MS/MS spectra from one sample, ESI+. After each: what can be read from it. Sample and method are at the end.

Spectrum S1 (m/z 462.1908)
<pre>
#1 91.0542|250 (C7H7+)
#2 93.0698|207 (C7H9+)
#3 121.0648|950 (C8H9O+)
#4 133.0284|1000 (C8H5O2+)
#5 136.0618|190
#6 137.0595|226 (C8H9O2+)
#7 145.0283|217 (C9H5O2+)
#8 147.0440|246 (C9H7O2+)
#9 149.0598|282 (C9H9O2+)
#10 161.0598|187 (C10H9O2+)
#11 175.0388|297 (C10H7O3+)
#12 177.0547|589 (C10H9O3+)
#13 198.1851|271
#14 199.1887|241
#15 201.0544|306 (C12H9O3+)
#16 281.2661|219
#17 325.1067|665 (C19H17O5+)
#18 462.1904|372 (C27H28NO6+ (precursor))
</pre>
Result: The ion is C27H28NO6+. Eluted at 571 s.

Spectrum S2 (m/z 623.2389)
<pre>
#1 121.0647|355 (C8H9O+)
#2 137.0596|135 (C8H9O2+)
#3 145.0647|112 (C10H9O+)
#4 201.0545|193 (C12H9O3+)
#5 233.0595|116 (C16H9O2+)
#6 265.0856|202 (C17H13O3+)
#7 270.1121|128 (C16H16NO3+)
#8 292.0723|190 (C18H12O4+•)
#9 293.0797|253 (C18H13O4+)
#10 307.0955|421 (C19H15O4+)
#11 308.0670|400 (C18H12O5+•)
#12 323.0911|145 (C19H15O5+)
#13 325.1067|795 (C19H17O5+)
#14 351.0863|1000 (C20H15O6+)
#15 380.1127|135 (C21H18NO6+)
#16 462.1908|131 (C27H28NO6+)
#17 486.1541|184 (C28H24NO7+)
#18 488.1701|274 (C28H26NO7+)
</pre>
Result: Likely formula C36H34N2O8 ([M+H]+, ion C36H35N2O8+). Eluted at 572 s.

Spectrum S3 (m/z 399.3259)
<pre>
#1 81.0700|1000 (C6H9+)
#2 93.0699|485 (C7H9+)
#3 95.0855|619 (C7H11+)
#4 107.0855|559 (C8H11+)
#5 109.1011|595 (C8H13+)
#6 121.1011|414 (C9H13+)
#7 133.1011|554 (C10H13+)
#8 145.1011|482 (C11H13+)
#9 147.1167|516 (C11H15+)
#10 157.1012|794 (C12H13+)
#11 159.1169|633 (C12H15+)
#12 213.1636|445 (C16H21+)
#13 253.1947|592 (C19H25+)
#14 255.2106|570 (C19H27+)
#15 271.2053|774 (C19H27O+)
#16 381.2807|466
#17 381.3163|788 (C27H41O+)
#18 399.3315|731
</pre>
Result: The ion is C27H43O2+. Eluted at 552 s.

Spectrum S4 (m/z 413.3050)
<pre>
#1 81.0700|134 (C6H9+)
#2 95.0855|174 (C7H11+)
#3 105.0699|151 (C8H9+)
#4 107.0855|178 (C8H11+)
#5 121.0648|1000 (C8H9O+)
#6 121.1011|151 (C9H13+)
#7 133.1011|172 (C10H13+)
#8 145.1012|170 (C11H13+)
#9 147.1168|169 (C11H15+)
#10 159.1170|225 (C12H15+)
#11 161.1326|425 (C12H17+)
#12 179.1067|352 (C11H15O2+)
#13 215.1796|279 (C16H23+)
#14 229.1951|132 (C17H25+)
#15 255.2106|812 (C19H27+)
#16 271.2054|166 (C19H27O+)
#17 273.2209|194 (C19H29O+)
#18 413.3043|296 (C27H41O3+ (precursor))
</pre>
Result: The ion is C27H41O3+. Eluted at 574 s.

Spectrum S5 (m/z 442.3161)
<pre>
#1 86.0601|378 (C4H8NO+)
#2 87.0441|365 (C4H7O2+)
#3 97.1012|144 (C7H13+)
#4 98.0600|797 (C5H8NO+)
#5 109.1011|218 (C8H13+)
#6 112.0757|499 (C6H10NO+)
#7 125.0961|159 (C8H13O+)
#8 130.0862|291 (C6H12NO2+)
#9 137.0960|197 (C9H13O+)
#10 173.1172|194 (C9H17O3+)
#11 186.1489|1000 (C10H20NO2+)
#12 226.1804|157 (C13H24NO2+)
#13 228.1595|499 (C12H22NO3+)
#14 242.1751|222 (C13H24NO3+)
#15 286.2007|478 (C15H28NO4+)
#16 328.2115|526 (C17H30NO5+)
#17 424.3039|148 (C24H42NO5+)
#18 442.3120|372 (C24H44NO6+ (precursor))
</pre>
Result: Tentative composition C24H44NO6+. Eluted at 567 s.

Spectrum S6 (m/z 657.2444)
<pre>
#1 107.0491|181 (C7H7O+)
#2 136.0757|210 (C8H10NO+)
#3 137.0597|181 (C8H9O2+)
#4 145.0648|299 (C10H9O+)
#5 162.0550|411 (C9H8NO2+)
#6 201.0546|265 (C12H9O3+)
#7 265.0856|337 (C17H13O3+)
#8 270.1121|317 (C16H16NO3+)
#9 292.0721|269 (C18H12O4+•)
#10 293.0801|347 (C18H13O4+)
#11 307.0956|628 (C19H15O4+)
#12 308.0670|233 (C18H12O5+•)
#13 323.0913|249 (C19H15O5+)
#14 325.1068|1000 (C19H17O5+)
#15 351.0862|833 (C20H15O6+)
#16 380.1129|377 (C21H18NO6+)
#17 460.1752|401 (C27H26NO6+)
#18 486.1544|557 (C28H24NO7+)
</pre>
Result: Likely formula C36H36N2O10 ([M+H]+, ion C36H37N2O10+). Eluted at 550 s.
Ranked candidates for C36H36N2O10 [M+H]+: COc1cc(C2Oc3c(OC)cc(C=CC(=O)NCC(O)c4ccc(O)cc4)cc3C2C(=O)NCC(O)c2ccc(O)cc2)ccc1O (in silico) (17%); not listed (83%)

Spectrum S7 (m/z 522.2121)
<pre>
#1 91.0541|123 (C7H7+)
#2 93.0699|130 (C7H9+)
#3 121.0648|550 (C8H9O+)
#4 167.0703|556 (C9H11O3+)
#5 177.0546|189 (C10H9O3+)
#6 201.0545|656 (C12H9O3+)
#7 213.0547|125 (C13H9O3+)
#8 231.0650|159 (C13H11O4+)
#9 263.0697|126 (C17H11O3+)
#10 303.0643|178 (C19H11O4+)
#11 320.0672|134 (C19H12O5+•)
#12 335.0910|390 (C20H15O5+)
#13 337.1068|175 (C20H17O5+)
#14 337.2733|181
#15 355.1178|1000 (C20H19O6+)
#16 367.1180|380 (C21H19O6+)
#17 492.2011|350 (C28H30NO7+)
#18 522.2098|140 (C29H32NO8+ (precursor))
</pre>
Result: Likely formula C29H31NO8 ([M+H]+, ion C29H32NO8+). Eluted at 574 s.
Ranked candidates for C29H31NO8 [M+H]+: COc1cc(C2Oc3c(OC)cc(C=CC(=O)NCCc4ccc(O)cc4)cc3C2CO)cc(OC)c1O (in silico) (22%); not listed (78%)

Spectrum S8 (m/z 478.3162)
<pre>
#1 79.0544|74 (C6H7+)
#2 81.0700|98 (C6H9+)
#3 93.0698|75 (C7H9+)
#4 97.1012|79 (C7H13+)
#5 109.1011|66 (C8H13+)
#6 121.0649|82 (C8H9O+)
#7 125.0962|80 (C8H13O+)
#8 134.0600|105 (C8H8NO+)
#9 136.0617|82
#10 137.0597|121 (C8H9O2+)
#11 149.0598|119 (C9H9O2+)
#12 150.0553|100 (C8H8NO2+)
#13 165.0785|1000 (C9H11NO2+•)
#14 166.0862|397 (C9H12NO2+)
#15 277.2159|79 (C18H29O2+)
#16 295.2266|67 (C18H31O3+)
#17 442.2955|68 (C27H40NO4+)
#18 460.3056|951 (C27H42NO5+)
</pre>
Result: The ion is C27H44NO6+. Eluted at 556 s.

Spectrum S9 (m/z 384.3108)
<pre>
#1 70.0654|230 (C4H8N+)
#2 81.0700|137 (C6H9+)
#3 93.0699|103 (C7H9+)
#4 95.0855|336 (C7H11+)
#5 109.1012|263 (C8H13+)
#6 119.0855|142 (C9H11+)
#7 126.1277|667 (C8H16N+)
#8 130.1226|570 (C7H16NO+)
#9 137.0961|220 (C9H13O+)
#10 144.1383|860 (C8H18NO+)
#11 154.1226|1000 (C9H16NO+)
#12 168.1383|361 (C10H18NO+)
#13 238.1802|227 (C14H24NO2+)
#14 310.2734|213 (C19H36NO2+)
#15 324.2890|129 (C20H38NO2+)
#16 338.2685|380 (C20H36NO3+)
#17 352.2845|130 (C21H38NO3+)
#18 384.3108|596 (C22H42NO4+ (precursor))
</pre>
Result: The ion is C22H42NO4+. Eluted at 568 s.

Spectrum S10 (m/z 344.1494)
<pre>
#1 91.0542|162 (C7H7+)
#2 93.0699|65 (C7H9+)
#3 117.0334|89 (C8H5O+)
#4 119.0491|271 (C8H7O+)
#5 121.0647|324 (C8H9O+)
#6 145.0284|372 (C9H5O2+)
#7 147.0440|250 (C9H7O2+)
#8 151.0754|49 (C9H11O2+)
#9 175.0390|531 (C10H7O3+)
#10 177.0546|762 (C10H9O3+)
#11 207.0652|1000 (C11H11O4+)
#12 252.1955|108
#13 298.2369|181
#14 344.1492|93 (C19H22NO5+ (precursor))
</pre>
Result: The ion is C19H22NO5+. Eluted at 560 s.

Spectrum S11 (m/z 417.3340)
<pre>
#1 81.0700|321 (C6H9+)
#2 95.0855|170 (C7H11+)
#3 105.0698|137 (C8H9+)
#4 107.0855|201 (C8H11+)
#5 109.1012|476 (C8H13+)
#6 121.1011|146 (C9H13+)
#7 123.1168|206 (C9H15+)
#8 125.0961|312 (C8H13O+)
#9 127.1117|225 (C8H15O+)
#10 133.1011|164 (C10H13+)
#11 147.1168|180 (C11H15+)
#12 151.1117|146 (C10H15O+)
#13 159.1169|138 (C12H15+)
#14 161.1326|290 (C12H17+)
#15 215.1796|1000 (C16H23+)
#16 233.1901|172 (C16H25O+)
#17 273.2207|231 (C19H29O+)
#18 399.3270|239 (C27H43O2+)
</pre>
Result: Likely formula C27H44O3 ([M+H]+, ion C27H45O3+). Eluted at 556 s.
Ranked candidates for C27H44O3 [M+H]+: CC1CCC2(OC1)OC1CC3C4CCC5CCC(O)CC5(C)C4CCC3(C)C1C2C (9%); CC1=C(CCC(C)CO)OC2CC3C4CCC5CC(O)CCC5(C)C4CCC3(C)C12 (4%); CC1CCC2(OC1)OC1CC3C4CCC5CCCCC5(C)C4CCC3(C)C1(O)C2C (4%); Spirostan-23-ol, CC1COC2(OC3CC4C5CCC6CCCCC6(C)C5CCC4(C)C3C2C)C(O)C1 (4%); not listed (79%)

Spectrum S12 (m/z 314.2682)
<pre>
#1 71.0858|62 (C5H11+)
#2 79.0543|55 (C6H7+)
#3 81.0700|180 (C6H9+)
#4 83.0856|52 (C6H11+)
#5 93.0699|69 (C7H9+)
#6 95.0855|134 (C7H11+)
#7 97.1011|56 (C7H13+)
#8 107.0854|55 (C8H11+)
#9 109.1012|67 (C8H13+)
#10 121.1011|52 (C9H13+)
#11 123.1167|32 (C9H15+)
#12 125.0962|31 (C8H13O+)
#13 141.1273|48 (C9H17O+)
#14 182.1539|32 (C11H20NO+)
#15 251.2365|34 (C17H31O+)
#16 278.2473|213 (C18H32NO+)
#17 296.2576|522 (C18H34NO2+)
#18 314.2681|1000 (C18H36NO3+ (precursor))
</pre>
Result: The ion is C18H36NO3+. Eluted at 548 s.

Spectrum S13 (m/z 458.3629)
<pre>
#1 98.0601|51 (C5H8NO+)
#2 105.0699|66 (C8H9+)
#3 107.0855|57 (C8H11+)
#4 109.1011|41 (C8H13+)
#5 114.0913|556 (C6H12NO+)
#6 119.0854|42 (C9H11+)
#7 121.1010|43 (C9H13+)
#8 133.1011|51 (C10H13+)
#9 145.1011|62 (C11H13+)
#10 147.1168|117 (C11H15+)
#11 159.1169|83 (C12H15+)
#12 161.1325|639 (C12H17+)
#13 173.1324|56 (C13H17+)
#14 186.1490|47 (C10H20NO2+)
#15 255.2106|336 (C19H27+)
#16 273.2209|1000 (C19H29O+)
#17 458.3634|135 (C29H48NO3+ (precursor))
</pre>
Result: Likely formula C29H47NO3 ([M+H]+, ion C29H48NO3+). Class: Steroids and steroid derivatives. Eluted at 553 s.
Ranked candidates for C29H47NO3 [M+H]+: CC(=O)N1CC(C)CCC12OC1CC3C4CCC5CC(O)CCC5(C)C4CCC3(C)C1C2C (53%); CC(=O)NCC(C)CCC1=C(C)C2C(CC3C4CCC5CC(O)CCC5(C)C4CCC32C)O1 (7%); CC(=O)OC1CCC2(C)C(CCC3C2CCC2(C)C3CC3OC4(CCC(C)CN4)C(C)C32)C1 (6%); not listed (34%)

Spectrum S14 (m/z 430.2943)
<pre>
#1 79.0544|84 (C6H7+)
#2 81.0700|122 (C6H9+)
#3 91.0542|192 (C7H7+)
#4 93.0699|86 (C7H9+)
#5 97.1012|140 (C7H13+)
#6 107.0492|230 (C7H7O+)
#7 107.0855|88 (C8H11+)
#8 109.1013|72 (C8H13+)
#9 119.0492|117 (C8H7O+)
#10 125.0961|132 (C8H13O+)
#11 133.0648|90 (C9H9O+)
#12 135.0678|785 (C8H9NO+•)
#13 136.0757|552 (C8H10NO+)
#14 189.1123|66 (C9H17O4+)
#15 277.2157|76 (C18H29O2+)
#16 295.2260|93 (C18H31O3+)
#17 412.2792|87
#18 430.2937|1000 (C26H40NO4+ (precursor))
</pre>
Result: The ion is C26H40NO4+. Eluted at 555 s.

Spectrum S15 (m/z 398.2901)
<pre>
#1 79.0544|66 (C6H7+)
#2 81.0700|98 (C6H9+)
#3 83.0856|39 (C6H11+)
#4 86.0601|122 (C4H8NO+)
#5 87.0441|165 (C4H7O2+)
#6 93.0699|78 (C7H9+)
#7 95.0855|58 (C7H11+)
#8 97.1012|55 (C7H13+)
#9 98.0600|62 (C5H8NO+)
#10 104.0705|112 (C4H10NO2+)
#11 107.0855|66 (C8H11+)
#12 109.1012|64 (C8H13+)
#13 165.1274|40 (C11H17O+)
#14 277.2158|115 (C18H29O2+)
#15 295.2260|71 (C18H31O3+)
#16 362.2697|41 (C22H36NO3+)
#17 380.2795|276 (C22H38NO4+)
#18 398.2899|1000 (C22H40NO5+ (precursor))
</pre>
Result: The ion is C22H40NO5+. Eluted at 547 s.

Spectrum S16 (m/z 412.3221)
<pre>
#1 81.0700|18 (C6H9+)
#2 84.0808|34 (C5H10N+)
#3 93.0699|23 (C7H9+)
#4 95.0856|24 (C7H11+)
#5 105.0699|20 (C8H9+)
#6 107.0854|25 (C8H11+)
#7 112.0758|25 (C6H10NO+)
#8 112.1120|20 (C7H14N+)
#9 121.1012|18 (C9H13+)
#10 123.0805|21 (C8H11O+)
#11 142.1226|26 (C8H16NO+)
#12 149.1326|40 (C11H17+)
#13 159.1169|22 (C12H15+)
#14 161.1325|197 (C12H17+)
#15 213.1641|17 (C16H21+)
#16 253.1947|46 (C19H25+)
#17 271.2053|186 (C19H27O+)
#18 412.3208|1000 (C27H42NO2+ (precursor))
</pre>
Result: The ion is C27H42NO2+. Class: Steroids and steroid derivatives. Eluted at 551 s.

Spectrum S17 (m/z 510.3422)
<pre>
#1 91.0542|88 (C7H7+)
#2 107.0491|106 (C7H7O+)
#3 109.1012|216 (C8H13+)
#4 119.0491|85 (C8H7O+)
#5 121.0648|219 (C8H9O+)
#6 135.0678|283 (C8H9NO+•)
#7 136.0757|357 (C8H10NO+)
#8 146.0600|99 (C9H8NO+)
#9 151.0754|97 (C9H11O2+)
#10 151.1118|85 (C10H15O+)
#11 173.1172|148 (C9H17O3+)
#12 230.1540|252 (C15H20NO+)
#13 248.1643|1000 (C15H22NO2+)
#14 266.1747|221 (C15H24NO3+)
#15 293.2105|365 (C18H29O3+)
#16 474.3213|142 (C28H44NO5+)
#17 492.3318|105 (C28H46NO6+)
#18 510.3425|128 (C28H48NO7+ (precursor))
</pre>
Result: The ion is C28H48NO7+. Eluted at 554 s.

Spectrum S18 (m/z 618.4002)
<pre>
#1 85.0285|120 (C4H5O2+)
#2 91.0389|97 (C3H7O3+)
#3 97.0284|92 (C5H5O2+)
#4 109.1012|121 (C8H13+)
#5 114.0913|834 (C6H12NO+)
#6 121.1011|116 (C9H13+)
#7 126.1278|77 (C8H16N+)
#8 133.1012|104 (C10H13+)
#9 145.1013|85 (C11H13+)
#10 147.1167|164 (C11H15+)
#11 157.1012|348 (C12H13+)
#12 159.1169|152 (C12H15+)
#13 171.1168|88 (C13H15+)
#14 186.1490|147 (C10H20NO2+)
#15 253.1948|1000 (C19H25+)
#16 271.2052|511 (C19H27O+)
#17 433.2579|103 (C25H37O6+)
#18 618.4014|89 (C35H56NO8+ (precursor))
</pre>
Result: Likely formula C35H55NO8 ([M+H]+, ion C35H56NO8+). Eluted at 550 s.
Ranked candidates for C35H55NO8 [M+H]+: CC(=O)N1CC(C)CCC12OC1CC3C4CC=C5CC(OC6OC(CO)C(O)C(O)C6O)CCC5(C)C4CCC3(C)C1C2C (in silico) (21%); not listed (79%)

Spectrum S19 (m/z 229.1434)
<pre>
#1 81.0700|109 (C6H9+)
#2 83.0857|62 (C6H11+)
#3 91.0542|58 (C7H7+)
#4 95.0855|77 (C7H11+)
#5 109.1012|1000 (C8H13+)
#6 111.0804|40 (C7H11O+)
#7 119.0856|90 (C9H11+)
#8 137.0961|52 (C9H13O+)
#9 155.1066|91 (C9H15O2+)
#10 173.1173|271 (C9H17O3+)
#11 229.1434|363 (C12H21O4+ (precursor))
</pre>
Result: Likely formula C12H20O4 ([M+H]+, ion C12H21O4+). Eluted at 574 s.

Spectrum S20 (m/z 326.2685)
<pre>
#1 79.0544|90 (C6H7+)
#2 81.0700|132 (C6H9+)
#3 83.0857|63 (C6H11+)
#4 91.0542|76 (C7H7+)
#5 93.0699|102 (C7H9+)
#6 94.0652|68 (C6H8N+)
#7 95.0855|83 (C7H11+)
#8 97.1012|86 (C7H13+)
#9 107.0855|88 (C8H11+)
#10 109.1012|100 (C8H13+)
#11 136.0758|92 (C8H10NO+)
#12 151.1120|65 (C10H15O+)
#13 166.1588|65 (C11H20N+)
#14 277.2157|158 (C18H29O2+)
#15 290.2473|70 (C19H32NO+)
#16 295.2256|118 (C18H31O3+)
#17 308.2576|600 (C19H34NO2+)
#18 326.2687|1000 (C19H36NO3+ (precursor))
</pre>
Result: Likely formula C19H35NO3 ([M+H]+, ion C19H36NO3+). Eluted at 549 s.

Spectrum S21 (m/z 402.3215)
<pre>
#1 72.0447|85 (C3H6NO+)
#2 81.0700|70 (C6H9+)
#3 88.0757|115 (C4H10NO+)
#4 95.0855|76 (C7H11+)
#5 97.1012|552 (C7H13+)
#6 143.1430|277 (C9H19O+)
#7 144.1384|93 (C8H18NO+)
#8 158.1540|656 (C9H20NO+)
#9 198.1488|349 (C11H20NO2+)
#10 208.1331|250 (C12H18NO2+)
#11 216.1595|79 (C11H22NO3+)
#12 226.1439|286
#13 242.1752|117 (C13H24NO3+)
#14 244.1542|314 (C12H22NO4+)
#15 338.2686|203 (C20H36NO3+)
#16 356.2796|340 (C20H38NO4+)
#17 384.3107|268 (C22H42NO4+)
#18 402.3212|1000 (C22H44NO5+ (precursor))
</pre>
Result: Tentative composition C22H44NO5+. Eluted at 557 s.

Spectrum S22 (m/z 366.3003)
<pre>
#1 98.0600|644 (C5H8NO+)
#2 99.0678|217
#3 100.1119|55 (C6H14N+)
#4 112.0757|70 (C6H10NO+)
#5 255.1827|529
#6 366.3005|1000 (C22H40NO3+ (precursor))
</pre>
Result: Tentative composition C22H40NO3+. Eluted at 573 s.

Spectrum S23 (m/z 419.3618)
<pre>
#1 70.0654|38 (C4H8N+)
#2 84.0809|26 (C5H10N+)
#3 124.1119|20 (C8H14N+)
#4 126.1277|25 (C8H16N+)
#5 127.1310|25
#6 148.1202|26
#7 161.1329|76 (C12H17+)
#8 162.1359|127
#9 163.1391|59
#10 256.2139|43
#11 257.2173|45
#12 258.2206|20
#13 274.2244|24
#14 275.2271|38
#15 276.2304|22
#16 400.3482|39
#17 401.3517|108 (C26H45N2O+)
#18 419.3620|1000 (C26H47N2O2+ (precursor))
</pre>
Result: Level 4: C26H46N2O2 | [M+H]+. Eluted at 561 s.

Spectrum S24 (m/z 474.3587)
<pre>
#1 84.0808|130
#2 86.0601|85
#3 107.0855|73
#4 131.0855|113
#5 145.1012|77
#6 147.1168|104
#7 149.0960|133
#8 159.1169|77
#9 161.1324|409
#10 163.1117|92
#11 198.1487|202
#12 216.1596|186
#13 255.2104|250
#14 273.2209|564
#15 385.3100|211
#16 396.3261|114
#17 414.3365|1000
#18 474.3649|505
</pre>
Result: No annotation. Eluted at 566 s.

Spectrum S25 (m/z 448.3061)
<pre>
#1 79.0544|84 (C6H7+)
#2 81.0700|119 (C6H9+)
#3 91.0542|172 (C7H7+)
#4 93.0699|79 (C7H9+)
#5 97.1012|120 (C7H13+)
#6 107.0491|196 (C7H7O+)
#7 107.0855|82 (C8H11+)
#8 109.1012|74 (C8H13+)
#9 119.0492|135 (C8H7O+)
#10 125.0961|114 (C8H13O+)
#11 135.0678|835 (C8H9NO+•)
#12 136.0757|570 (C8H10NO+)
#13 189.1121|73 (C9H17O4+)
#14 277.2158|101 (C18H29O2+)
#15 295.2259|98 (C18H31O3+)
#16 412.2851|76 (C26H38NO3+)
#17 430.2951|1000 (C26H40NO4+)
#18 448.3055|75 (C26H42NO5+ (precursor))
</pre>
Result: The ion is C26H42NO5+. Eluted at 555 s.

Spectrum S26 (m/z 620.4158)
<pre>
#1 85.0285|120 (C4H5O2+)
#2 91.0390|113 (C3H7O3+)
#3 97.0285|72 (C5H5O2+)
#4 105.0699|82 (C8H9+)
#5 107.0855|77 (C8H11+)
#6 114.0913|869 (C6H12NO+)
#7 119.0854|61 (C9H11+)
#8 133.1011|67 (C10H13+)
#9 145.1012|125 (C11H13+)
#10 147.1168|254 (C11H15+)
#11 159.1170|173 (C12H15+)
#12 161.1326|581 (C12H17+)
#13 173.1326|120 (C13H17+)
#14 186.1491|99 (C10H20NO2+)
#15 255.2106|1000 (C19H27+)
#16 273.2209|571 (C19H29O+)
#17 435.2740|343 (C25H39O6+)
#18 620.4183|134 (C35H58NO8+ (precursor))
</pre>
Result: Likely formula C35H57NO8 ([M+H]+, ion C35H58NO8+). Class: Steroids and steroid derivatives. Eluted at 553 s.
Ranked candidates for C35H57NO8 [M+H]+: CC(=O)N1CC(C)CCC12OC1CC3C4CCC5CC(OC6OC(CO)C(O)C(O)C6O)CCC5(C)C4CCC3(C)C1C2C (in silico) (18%); not listed (82%)

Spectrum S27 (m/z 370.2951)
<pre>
#1 70.0654|91 (C4H8N+)
#2 81.0700|63 (C6H9+)
#3 84.0809|79 (C5H10N+)
#4 95.0855|103 (C7H11+)
#5 97.1011|76 (C7H13+)
#6 109.1011|128 (C8H13+)
#7 126.1277|298 (C8H16N+)
#8 128.1434|75 (C8H18N+)
#9 140.1433|158 (C9H18N+)
#10 142.1590|77 (C9H20N+)
#11 144.1383|396 (C8H18NO+)
#12 151.1118|70 (C10H15O+)
#13 168.1383|119 (C10H18NO+)
#14 275.1999|61 (C18H27O2+)
#15 293.2105|119 (C18H29O3+)
#16 324.2897|73 (C20H38NO2+)
#17 352.2851|118 (C21H38NO3+)
#18 370.2954|1000 (C21H40NO4+ (precursor))
</pre>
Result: The ion is C21H40NO4+. Eluted at 549 s.

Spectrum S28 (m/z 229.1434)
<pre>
#1 81.0700|131 (C6H9+)
#2 83.0856|64 (C6H11+)
#3 91.0542|54 (C7H7+)
#4 93.0700|52 (C7H9+)
#5 95.0855|68 (C7H11+)
#6 109.0646|41 (C7H9O+)
#7 109.1012|1000 (C8H13+)
#8 111.0804|45 (C7H11O+)
#9 119.0856|85 (C9H11+)
#10 137.0960|52 (C9H13O+)
#11 155.1066|89 (C9H15O2+)
#12 172.9524|106
#13 173.1173|273 (C9H17O3+)
#14 190.9629|46
#15 229.1429|384 (C12H21O4+ (precursor))
</pre>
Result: Likely formula C12H20O4 ([M+H]+, ion C12H21O4+). Eluted at 549 s.

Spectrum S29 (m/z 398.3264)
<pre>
#1 70.0654|194 (C4H8N+)
#2 84.0444|67 (C4H6NO+)
#3 84.0808|67 (C5H10N+)
#4 95.0855|139 (C7H11+)
#5 109.1012|200 (C8H13+)
#6 119.0855|60 (C9H11+)
#7 126.1277|704 (C8H16N+)
#8 137.0961|73 (C9H13O+)
#9 144.1382|1000 (C8H18NO+)
#10 168.1382|412 (C10H18NO+)
#11 173.1171|82 (C9H17O3+)
#12 206.1539|58 (C13H20NO+)
#13 252.1956|126 (C15H26NO2+)
#14 306.2415|71
#15 321.2422|73 (C20H33O3+)
#16 324.2892|287 (C20H38NO2+)
#17 352.2845|277 (C21H38NO3+)
#18 398.3268|438 (C23H44NO4+ (precursor))
</pre>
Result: The ion is C23H44NO4+. Eluted at 578 s.

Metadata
Sample origin: Solanum lycopersicum
Instrument: Q Exactive
Material: Roots
Method: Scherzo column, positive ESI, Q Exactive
Extract: methanol-water (1:1)
Title: Tomato Endophyte Positive Mode
Accession: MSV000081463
